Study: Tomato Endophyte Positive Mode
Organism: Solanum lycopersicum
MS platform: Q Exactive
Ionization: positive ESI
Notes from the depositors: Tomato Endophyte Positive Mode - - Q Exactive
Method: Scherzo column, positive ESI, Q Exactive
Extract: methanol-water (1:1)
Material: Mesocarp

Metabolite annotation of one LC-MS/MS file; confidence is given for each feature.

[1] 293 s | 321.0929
84.0446 98% C4H6NO+
130.0501 72% C5H8NO3+ (C6H9NO6 lost)
138.0187 35% C6H4NO3+ (C5H13NO6 lost)
174.0400 100% C6H8NO5+ (C5H9NO4 lost)
192.0505 76% C6H10NO6+ (C5H7NO3 lost)
194.0450 91% C9H8NO4+ (C2H9NO5 lost)
212.0557 51% C9H10NO5+ (C2H7NO4 lost)
222.0402 19% C10H8NO5+ (CH9NO4 lost)
240.0506 35% C10H10NO6+ (CH7NO3 lost)
258.0609 36% C10H12NO7+ (CH5NO2 lost)
Likely formula C11H16N2O9 ([M+H]+, ion C11H17N2O9+). Class: Carboxylic acids and derivatives. (p = 1.00)

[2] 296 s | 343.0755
70.0655 21% C4H8N+
123.0529 21% C4H8N2NaO+
151.0481 67% C5H8N2NaO2+ (C6H8O7 lost)
152.0320 43% C5H7NNaO3+ (C6H9NO6 lost)
169.0587 100% C5H10N2NaO3+ (C6H6O6 lost)
180.0882 44%
181.0921 19%
186.9681 27%
215.0167 21% C6H8NaO7+ (C5H8N2O2 lost)
343.0752 86% C11H16N2NaO9+ precursor
Likely formula C11H16N2O9 ([M+Na]+, ion C11H16N2NaO9+). Class: Carboxylic acids and derivatives. (p = 0.97)

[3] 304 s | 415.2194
70.0655 64% C4H8N+
72.0812 100% C4H10N+
84.0446 11% C4H6NO+
102.0551 3%
169.1338 8% C9H17N2O+
181.0975 25% C9H13N2O2+
189.1237 31% C8H17N2O3+
199.1080 5% C9H15N2O3+
209.0924 18% C10H13N2O3+
280.1656 11% C14H22N3O3+ (C4H9NO4 lost)
Likely formula C18H30N4O7 ([M+H]+, ion C18H31N4O7+). Class: Polypeptides. (p = 1.00).
Chance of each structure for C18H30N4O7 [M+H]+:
CC(NC(=O)C(NC(=O)C1CCCN1C(=O)C(N)CCC(=O)O)C(C)C)C(=O)O (in silico) (15%)
other (85%)

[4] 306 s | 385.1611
70.0655 15% C4H8N+
91.0544 15% C7H7+
120.0809 69% C8H10N+
154.0500 24% C7H8NO3+
171.0808 19% C12H11O+
198.0914 35% C13H12NO+ (C4H13NO7 lost)
223.1083 16% C11H15N2O3+ (C6H10O5 lost)
301.1180 100% C16H17N2O4+ (CH8O4 lost)
331.1289 19% C17H19N2O5+ (3 H2O lost)
349.1399 32% C17H21N2O6+ (2 H2O lost)
Likely formula C17H24N2O8 ([M+H]+, ion C17H25N2O8+). Class: Carboxylic acids and derivatives. (p = 0.99).
Chance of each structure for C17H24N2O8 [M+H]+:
O=C(O)CNC(=O)C(Cc1ccccc1)NCC(=O)C(O)C(O)C(O)CO (in silico) (9%)
O=C(O)CNC(=O)C(Cc1ccccc1)NCC1(O)OC(CO)C(O)C1O (in silico) (6%)
other (85%)

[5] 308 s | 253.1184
87.0554 3%
103.0541 2%
120.0809 100% C8H10N+ (C4H7NO4 lost)
131.0492 3%
144.0809 2%
162.0913 4%
166.0865 76% C9H12NO2+ (C3H5NO2 lost)
207.1133 18% C11H15N2O2+ (CH2O2 lost)
235.1094 4%
253.1190 12% C12H17N2O4+ precursor
Ser-phe, NC(CO)C(=O)NC(Cc1ccccc1)C(=O)O or a close isomer (C12H16N2O4, [M+H]+). Class: Carboxylic acids and derivatives. (p = 0.91).
Chance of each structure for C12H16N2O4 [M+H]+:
Ser-phe, NC(CO)C(=O)NC(Cc1ccccc1)C(=O)O (91%)
other (9%)

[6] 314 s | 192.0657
118.0653 9% C8H8N+ (C2H2O3 lost)
120.0810 6% C8H10N+ (C2O3 lost)
130.0653 5% C9H8N+ (CH2O3 lost)
133.0523 4% C8H7NO+•
146.0273 9%
146.0602 20% C9H8NO+ (CH2O2 lost)
147.0681 21% C9H9NO+•
148.0759 33% C9H10NO+ (CO2 lost)
164.0708 4% C9H10NO2+ (CO lost)
192.0657 100% C10H10NO3+ precursor
Composition C10H10NO3+; not identified further. (p = 0.99)

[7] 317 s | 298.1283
91.0543 26% C7H7+
120.0809 52% C8H10N+ (C6H10O6 lost)
130.0653 23% C9H8N+ (C5H12O6 lost)
131.0581 21%
132.0809 33% C9H10N+ (C5H10O6 lost)
156.0811 22% C11H10N+ (C3H10O6 lost)
216.1025 21% C13H14NO2+ (CH6O4 lost)
234.1128 98% C13H16NO3+ (CH2O2 + H2O lost)
262.1075 93% C14H16NO4+ (2 H2O lost)
280.1178 100% C14H18NO5+ (H2O lost)
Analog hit: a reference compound | O=CC(NC(Cc1ccccc1)C(=O)O)C(O)C(O)C(O)CO | [M+H]+ | delta -30.0106 | -CH2O. Likely C14H19NO6, observed as [M+H]+. Treat the relationship as a lead only.

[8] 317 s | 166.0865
80.0498 10% C5H6N+ (C4H6O2 lost)
87.0442 6% C4H7O2+ (C5H5N lost)
103.0544 6% C8H7+ (CH5NO2 lost)
108.0447 5% C6H6NO+ (C3H6O lost)
110.0602 4%
120.0810 100% C8H10N+ (CH2O2 lost)
136.0759 21% C8H10NO+ (CH2O lost)
138.0914 4%
148.0760 7% C9H10NO+ (H2O lost)
166.0864 86% C9H12NO2+ precursor
Composition C9H12NO2+; not identified further. (p = 0.99)

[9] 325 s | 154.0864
80.0498 12% C5H6N+ (C3H6O2 lost)
87.0442 25% C4H7O2+ (C4H5N lost)
96.0810 15% C6H10N+ (C2H2O2 lost)
98.0602 19% C5H8NO+ (C3H4O lost)
108.0446 18% C6H6NO+ (C2H6O lost)
108.0809 34% C7H10N+ (CH2O2 lost)
126.0552 13% C6H8NO2+ (C2H4 lost)
126.0915 46% C7H12NO+ (CO lost)
136.0759 100% C8H10NO+ (H2O lost)
154.0865 81% C8H12NO2+ precursor
Composition C8H12NO2+; not identified further. (p = 1.00)

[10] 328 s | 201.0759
70.0655 19%
95.0493 21% C6H7O+ (C3H6O4 lost)
109.0650 26% C7H9O+ (C2H4O4 lost)
127.0391 100% C6H7O3+ (C3H6O2 lost)
137.0600 55% C8H9O2+ (CH2O2 + H2O lost)
141.0548 26% C7H9O3+ (C2H4O2 lost)
155.0709 30% C8H11O3+ (CH2O2 lost)
165.0549 34% C9H9O3+ (2 H2O lost)
183.0654 50% C9H11O4+ (H2O lost)
201.0765 40% C9H13O5+ precursor
Best formula C9H12O5 as [M+H]+; not identified further.

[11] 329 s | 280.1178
91.0544 61% C7H7+ (C7H11NO5 lost)
120.0810 100% C8H10N+ (C6H8O5 lost)
130.0654 30% C9H8N+ (C5H10O5 lost)
132.0810 31% C9H10N+ (C5H8O5 lost)
175.0869 50%
200.0708 77% C12H10NO2+ (C2H8O3 lost)
234.1124 95% C13H16NO3+ (CH2O2 lost)
246.0762 40% C13H12NO4+ (CH6O lost)
262.1075 61% C14H16NO4+ (H2O lost)
280.1188 52% C14H18NO5+ precursor
Tentative composition C14H18NO5+. (p = 0.53)

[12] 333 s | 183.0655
81.0701 27% C6H9+ (C3H2O4 lost)
95.0493 53% C6H7O+ (C3H4O3 lost)
101.0235 39% C4H5O3+ (C5H6O lost)
109.0650 54% C7H9O+ (C2H2O3 lost)
111.0442 41% C6H7O2+ (C3H4O2 lost)
123.0442 70% C7H7O2+ (C2H4O2 lost)
137.0600 93% C8H9O2+ (CH2O2 lost)
141.0548 64% C7H9O3+ (C2H2O lost)
165.0550 63% C9H9O3+ (H2O lost)
183.0656 100% C9H11O4+ precursor
Composition C9H11O4+; not identified further. (p = 0.99)
